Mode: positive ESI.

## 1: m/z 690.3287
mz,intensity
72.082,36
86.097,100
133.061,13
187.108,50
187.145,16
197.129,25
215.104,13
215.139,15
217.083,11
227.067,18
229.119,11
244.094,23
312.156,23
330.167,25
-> Likely formula C28H47N7O13 ([M+H]+, ion C28H48N7O13+). (p = 0.99). RT = 1.4 min

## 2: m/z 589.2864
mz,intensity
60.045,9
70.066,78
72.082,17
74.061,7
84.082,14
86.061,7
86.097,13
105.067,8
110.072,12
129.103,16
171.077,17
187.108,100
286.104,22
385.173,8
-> Fragment formulas: 187.108 C8H15N2O3+, 70.066 C4H8N+. Likely formula C24H40N6O11 ([M+H]+, ion C24H41N6O11+). Class: Carboxylic acids and derivatives. (p = 0.90). RT = 1.3 min

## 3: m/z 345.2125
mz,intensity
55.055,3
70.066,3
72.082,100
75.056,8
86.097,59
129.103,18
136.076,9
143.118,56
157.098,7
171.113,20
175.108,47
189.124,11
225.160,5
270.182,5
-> Likely formula C15H28N4O5 ([M+H]+, ion C15H29N4O5+). Class: Polypeptides. (p = 1.00). RT = 1.5 min.
Possible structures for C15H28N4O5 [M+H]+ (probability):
7% CCC(C)C(NC(=O)CN)C(=O)NC(C(=O)NCC(=O)O)C(C)C (in silico)
6% CCC(C)C(N)C(=O)NCC(=O)NC(C(=O)NCC(=O)O)C(C)C (in silico)
87% other

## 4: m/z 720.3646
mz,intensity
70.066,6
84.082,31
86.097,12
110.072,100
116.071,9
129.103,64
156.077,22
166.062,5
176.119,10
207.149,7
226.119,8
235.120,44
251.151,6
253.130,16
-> Likely formula C32H49N9O10 ([M+H]+, ion C32H50N9O10+). Class: Polypeptides. (p = 0.96). RT = 1.4 min

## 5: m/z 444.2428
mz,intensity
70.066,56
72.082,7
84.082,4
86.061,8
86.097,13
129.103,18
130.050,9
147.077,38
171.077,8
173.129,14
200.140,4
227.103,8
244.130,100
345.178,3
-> Likely formula C19H33N5O7 ([M+H]+, ion C19H34N5O7+). (p = 0.97). RT = 1.4 min

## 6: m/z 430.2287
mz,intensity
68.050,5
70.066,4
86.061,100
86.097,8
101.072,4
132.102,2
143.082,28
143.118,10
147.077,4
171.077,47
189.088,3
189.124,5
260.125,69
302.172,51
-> Likely formula C18H31N5O7 ([M+H]+, ion C18H32N5O7+). Class: Carboxylic acids and derivatives. (p = 1.00). RT = 1.5 min.
Possible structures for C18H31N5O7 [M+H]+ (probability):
8% CC(C)CC(NC(=O)CN)C(=O)N1CC(O)CC1C(=O)NCC(=O)NC(C)C(=O)O (in silico)
3% CCC(C)C(NC(=O)CN)C(=O)N1CC(O)CC1C(=O)NCC(=O)NC(C)C(=O)O (in silico)
89% other

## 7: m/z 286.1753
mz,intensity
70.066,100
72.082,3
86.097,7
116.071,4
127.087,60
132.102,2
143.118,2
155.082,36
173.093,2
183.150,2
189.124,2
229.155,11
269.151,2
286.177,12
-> Fragment formulas: 229.155 C11H21N2O3+, 155.082 C7H11N2O2+, 127.087 C6H11N2O+, 70.066 C4H8N+. Level 3: related to the [M+H]+ ion of diprotin A, CCC(C)C(N)C(=O)N1CCCC1C(=O)NC(C(=O)O)C(C)CC, with -C4H8 (-56.0626 Da). Ion C13H24N3O4+, neutral C13H23N3O4. The link is tentative. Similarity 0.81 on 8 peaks. RT = 1.4 min

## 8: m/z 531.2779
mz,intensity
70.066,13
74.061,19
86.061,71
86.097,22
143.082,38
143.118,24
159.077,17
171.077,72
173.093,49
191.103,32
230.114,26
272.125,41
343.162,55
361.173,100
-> Likely formula C22H38N6O9 ([M+H]+, ion C22H39N6O9+). Class: Carboxylic acids and derivatives. (p = 0.98). RT = 1.5 min

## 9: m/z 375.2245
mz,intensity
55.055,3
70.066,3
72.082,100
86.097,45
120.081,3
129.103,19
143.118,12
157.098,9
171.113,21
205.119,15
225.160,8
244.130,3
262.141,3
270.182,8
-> Main product ions: 171.113 C8H15N2O2+, 86.097 C5H12N+, 72.082 C4H10N+. The ion is C16H31N4O6+. (p = 0.90). RT = 1.4 min

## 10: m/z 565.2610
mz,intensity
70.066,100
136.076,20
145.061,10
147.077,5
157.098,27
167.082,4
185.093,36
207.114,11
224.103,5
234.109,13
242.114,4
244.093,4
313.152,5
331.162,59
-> Likely formula C25H36N6O9 ([M+H]+, ion C25H37N6O9+). Class: Polypeptides. (p = 1.00). RT = 1.4 min.
Possible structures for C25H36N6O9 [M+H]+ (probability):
17% CC(N)C(=O)NC(Cc1ccc(O)cc1)C(=O)N1CCCC1C(=O)NC(CO)C(=O)NCC(=O)NC(C)C(=O)O (in silico)
83% other

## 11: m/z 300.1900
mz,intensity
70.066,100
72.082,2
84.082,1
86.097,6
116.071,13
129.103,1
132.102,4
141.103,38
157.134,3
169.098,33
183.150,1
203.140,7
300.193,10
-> Fragment formulas: 203.140 C9H19N2O3+, 169.098 C8H13N2O2+, 141.103 C7H13N2O+, 116.071 C5H10NO2+, 86.097 C5H12N+, 70.066 C4H8N+. Likely formula C14H25N3O4 ([M+H]+, ion C14H26N3O4+). Class: Carboxylic acids and derivatives. (p = 0.97). RT = 1.5 min.
Possible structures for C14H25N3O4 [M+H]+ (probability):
21% Ala-Ile-Pro, CCC(C)C(NC(=O)C(C)N)C(=O)N1CCCC1C(=O)O
7% Ala-Leu-Pro, CC(C)CC(NC(=O)C(C)N)C(=O)N1CCCC1C(=O)O
72% other

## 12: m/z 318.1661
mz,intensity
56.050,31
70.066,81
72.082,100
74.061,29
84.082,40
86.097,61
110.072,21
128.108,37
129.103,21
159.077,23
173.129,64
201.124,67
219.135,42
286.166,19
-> Fragments: 201.124 C9H17N2O3+, 72.082 C4H10N+, 70.066 C4H8N+. Likely formula C13H23N3O6 ([M+H]+, ion C13H24N3O6+). (p = 0.95). RT = 1.4 min

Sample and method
Source: Akkermansia muciniphila
MS platform: Q Exactive
Treatment: chemical mixture added
Extract: methanol-water 1:1
Time: 6 h
Strain: ATCC BAA-835
Method: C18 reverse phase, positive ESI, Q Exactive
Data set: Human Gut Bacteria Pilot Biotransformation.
